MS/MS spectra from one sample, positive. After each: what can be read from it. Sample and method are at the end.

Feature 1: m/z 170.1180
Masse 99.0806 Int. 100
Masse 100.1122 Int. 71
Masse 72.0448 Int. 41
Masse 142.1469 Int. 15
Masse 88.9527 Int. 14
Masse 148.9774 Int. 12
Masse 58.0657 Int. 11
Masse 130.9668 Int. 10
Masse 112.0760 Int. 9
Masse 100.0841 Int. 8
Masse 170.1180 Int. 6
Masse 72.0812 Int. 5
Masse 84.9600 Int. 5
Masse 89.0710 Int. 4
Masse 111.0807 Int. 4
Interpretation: Ion C9H16NO2+, likely [M+H]+ of C9H15NO2; structure open. (p = 0.92). RT 2.1 min.
Chance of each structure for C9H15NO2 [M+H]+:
  Diacetone acrylamide, C=CC(=O)NC(C)(C)CC(C)=O: 24%
  N-prop-2-enoylhexanamide, C=CC(=O)NC(=O)CCCCC: 5%
  something else: 71%
Assigned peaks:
  58.0657: C3H8N+
  72.0448: C3H6NO+ (C6H10O lost)
  72.0812: C4H10N+ (C5H6O2 lost)
  99.0806: C6H11O+ (C3H5NO lost)
  100.1122: C6H14N+ (C3H2O2 lost)
  111.0807: C7H11O+ (C2H5NO lost)
  112.0760: C6H10NO+ (C3H6O lost)
  170.1180: precursor

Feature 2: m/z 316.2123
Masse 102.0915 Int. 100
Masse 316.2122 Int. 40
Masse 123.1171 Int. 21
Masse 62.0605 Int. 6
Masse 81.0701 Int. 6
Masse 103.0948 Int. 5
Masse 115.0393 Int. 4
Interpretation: Ion C16H30NO5+, likely [M+H]+ of C16H29NO5; structure open. (p = 0.92). RT 2.2 min.
Chance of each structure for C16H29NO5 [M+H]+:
  COC(=O)CCC(=O)OCCN1C(C)(C)CC(O)CC1(C)C: 11%
  CC1(C)CC(OC(=O)CCCC(=O)O)CC(C)(C)N1CCO (in silico): 3%
  COC(=O)CCC(=O)OC1CC(C)(C)N(CCO)C(C)(C)C1 (in silico): 3%
  something else: 83%
Assigned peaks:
  62.0605: C2H8NO+
  81.0701: C6H9+
  102.0915: C5H12NO+
  115.0393: C5H7O3+
  123.1171: C9H15+
  316.2122: precursor

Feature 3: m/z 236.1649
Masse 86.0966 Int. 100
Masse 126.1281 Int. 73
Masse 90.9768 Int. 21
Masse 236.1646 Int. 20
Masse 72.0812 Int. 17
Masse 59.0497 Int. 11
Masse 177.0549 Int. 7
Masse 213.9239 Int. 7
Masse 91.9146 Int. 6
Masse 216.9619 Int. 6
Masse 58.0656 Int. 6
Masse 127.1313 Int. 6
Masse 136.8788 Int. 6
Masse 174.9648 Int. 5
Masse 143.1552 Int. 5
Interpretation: The ion is C14H22NO2+. May be an in-source fragment. (p = 0.98). RT 2.2 min.
Assigned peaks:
  58.0656: C3H8N+
  59.0497: C3H7O+
  72.0812: C4H10N+
  86.0966: C5H12N+
  126.1281: C8H16N+
  236.1646: precursor

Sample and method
Species: Homo sapiens
Instrument: Q Exactive
Material: serum
Dataset: U19 T1000 Serum Untargeted Metabolomics
